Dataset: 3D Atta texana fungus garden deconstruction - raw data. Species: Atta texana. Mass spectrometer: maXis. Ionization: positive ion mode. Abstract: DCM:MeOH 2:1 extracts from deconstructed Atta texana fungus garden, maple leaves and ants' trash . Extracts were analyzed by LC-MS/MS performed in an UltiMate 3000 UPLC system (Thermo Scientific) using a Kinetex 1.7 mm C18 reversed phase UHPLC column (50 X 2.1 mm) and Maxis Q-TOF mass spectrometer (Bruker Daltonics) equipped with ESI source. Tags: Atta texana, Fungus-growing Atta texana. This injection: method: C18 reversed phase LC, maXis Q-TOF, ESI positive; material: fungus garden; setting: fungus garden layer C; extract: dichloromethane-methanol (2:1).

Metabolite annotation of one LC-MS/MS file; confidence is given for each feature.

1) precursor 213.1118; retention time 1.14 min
strong (>30%): 95.049 [C6H7O+] 105.070 [C8H9+] 107.086 [C8H11+] 109.065 [C7H9O+] 119.085 [C9H11+] 121.064 [C8H9O+] 133.102
medium (5-30%): 95.087 106.070 113.061 117.070 [C9H9+] 123.083 127.074 130.077 [C10H10+•] 131.084 137.061 [C8H9O2+] 147.081 [C10H11O+] 151.077
Result: Composition C11H17O4+; not identified further.

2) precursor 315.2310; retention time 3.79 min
strong (>30%): 131.085 [C10H11+] 145.100 157.101 [C12H13+] 159.117 [C12H15+] 175.111 [C12H15O+] 185.131 203.107 [C13H15O2+] 213.128 [C15H17O+]
medium (5-30%): 107.085 [C8H11+] 119.084 147.115 170.109 [C13H14+•] 171.116 [C13H15+] 173.132 [C13H17+] 185.095 189.088 217.123 [C14H17O2+] 231.139
Result: Composition C21H31O2+; not identified further.

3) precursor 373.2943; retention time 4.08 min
strong (>30%): 95.086 [C7H11+] 107.085 [C8H11+] 109.101 [C8H13+] 121.102 123.116 [C9H15+] 135.116 [C10H15+] 147.116 [C11H15+] 149.133 [C11H17+] 195.136 319.264 [C21H35O2+]
medium (5-30%): 135.077 137.096 [C9H13O+] 137.134 139.111 [C9H15O+] 163.149 [C12H19+] 177.164 [C13H21+] 191.179 [C14H23+] 205.194
Result: Ion C21H41O5+, likely [M+H]+ of C21H40O5; structure open.

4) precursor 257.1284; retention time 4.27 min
strong (>30%): 169.085 185.106 [C12H13N2+] 186.112 197.083 [C13H11NO+•] 199.087 [C12H11N2O+] 200.095 [C12H12N2O+•] 201.138 [C13H17N2+] 212.107 [C14H14NO+] 213.064 213.103 [C13H13N2O+] 214.107 227.080 228.091 229.097 [C13H13N2O2+] 229.134 [C14H17N2O+] 241.096 [C14H13N2O2+] 242.104 [C14H14N2O2+•] 257.129 [precursor]
Result: Tentative composition C15H17N2O2+.

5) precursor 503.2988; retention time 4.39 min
strong (>30%): 95.086 [C7H11+] 107.085 [C8H11+] 109.102 [C8H13+] 133.101 135.115 145.101 147.115 149.097 [C10H13O+] 159.117 [C12H15+] 173.130 175.112 [C12H15O+] 190.048 201.127 [C14H17O+] 203.141 447.235 [C25H35O7+] 467.313 501.285 501.318
Result: Composition C29H43O7+; not identified further.

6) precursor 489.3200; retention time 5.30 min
strong (>30%): 107.087 121.101 133.101 135.117 [C10H15+] 157.103 159.116 [C12H15+] 173.133 [C13H17+] 175.112 [C12H15O+] 175.148 [C13H19+] 189.164 [C14H21+] 443.315 [C28H43O4+] 444.327 487.350
medium (5-30%): 147.115 203.143 [C14H19O+] 203.178 [C15H23+] 356.270 [C24H36O2+•] 425.303 [C28H41O3+]
Result: Composition C29H45O6+; not identified further.

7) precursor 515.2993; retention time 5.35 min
strong (>30%): 165.127 [C11H17O+] 193.121 [C12H17O2+] 399.289 [C26H39O3+] 441.297 469.293 [C29H41O5+] 515.302 [precursor]
medium (5-30%): 109.102 [C8H13+] 121.101 133.104 135.081 [C9H11O+] 145.103 175.146 189.163 [C14H21+] 381.277 [C26H37O2+] 423.293 470.295 499.301 513.319
Result: Composition C30H43O7+; not identified further.

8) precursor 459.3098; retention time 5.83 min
strong (>30%): 133.101 135.117 [C10H15+] 147.117 [C11H15+] 155.084 159.115 171.116 [C13H15+] 183.116 [C14H15+] 195.118 197.133 [C15H17+] 201.091 [C13H13O2+] 213.090 [C14H13O2+] 215.069 [C13H11O3+] 231.101 [C14H15O3+] 241.123 [C16H17O2+] 255.138 [C17H19O2+] 269.155 301.142 [C18H21O4+] 441.299 [C28H41O4+]
Result: Composition C28H43O5+; not identified further.

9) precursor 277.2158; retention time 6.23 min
strong (>30%): 235.168 [C15H23O2+]
medium (5-30%): 95.087 105.069 [C8H9+] 107.087 109.101 [C8H13+] 119.085 [C9H11+] 131.086 [C10H11+] 147.115 151.107 159.080 159.116 [C12H15+] 160.121 175.114 177.095 179.106 [C11H15O2+] 219.142 221.113 236.174
Result: Composition C18H29O2+; not identified further.
Possible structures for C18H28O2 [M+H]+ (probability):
  Bolandiol, CC12CCC3C4CCC(O)C=C4CCC3C1CCC2O 24%
  19-Nor-5-androstenediol, CC12CCC3C4CCC(O)CC4=CCC3C1CCC2O 8%
  CC12CCC3C(CCC4CC(=O)CC43C)C1CCC2O 5%
  something else 63%

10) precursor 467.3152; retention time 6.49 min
strong (>30%): 149.060 [C9H9O2+]
medium (5-30%): 107.084 121.103 123.115 135.080 [C9H11O+] 145.096 147.117 [C11H15+] 163.075 [C10H11O2+] 173.096 [C12H13O+] 175.112 [C12H15O+] 189.164 [C14H21+] 215.109 231.139 [C15H19O2+] 233.155 [C15H21O2+] 257.227 [C19H29+] 423.331 465.333 467.315 [precursor]
Result: Composition C30H43O4+; not identified further.

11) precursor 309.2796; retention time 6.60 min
strong (>30%): 95.086 [C7H11+] 109.101 [C8H13+] 123.116 [C9H15+]
medium (5-30%): 107.084 110.100 111.120 135.114 137.133 [C10H17+] 147.117 [C11H15+] 149.135 151.150 161.132 [C12H17+] 165.166 179.141 217.195 235.212 273.254 291.265
Result: Composition C20H37O2+; not identified further.

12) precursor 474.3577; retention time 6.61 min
strong (>30%): 135.116 [C10H15+] 163.147 [C12H19+] 275.274 [C20H35+] 456.347 [C29H46NO3+]
medium (5-30%): 107.085 [C8H11+] 109.065 [C7H9O+] 109.103 121.101 135.043 [C8H7O2+] 137.059 [C8H9O2+] 145.100 147.114 153.055 [C8H9O3+] 177.164 [C13H21+] 189.162 411.323 427.359 457.347
Result: Composition C29H48NO4+; not identified further.
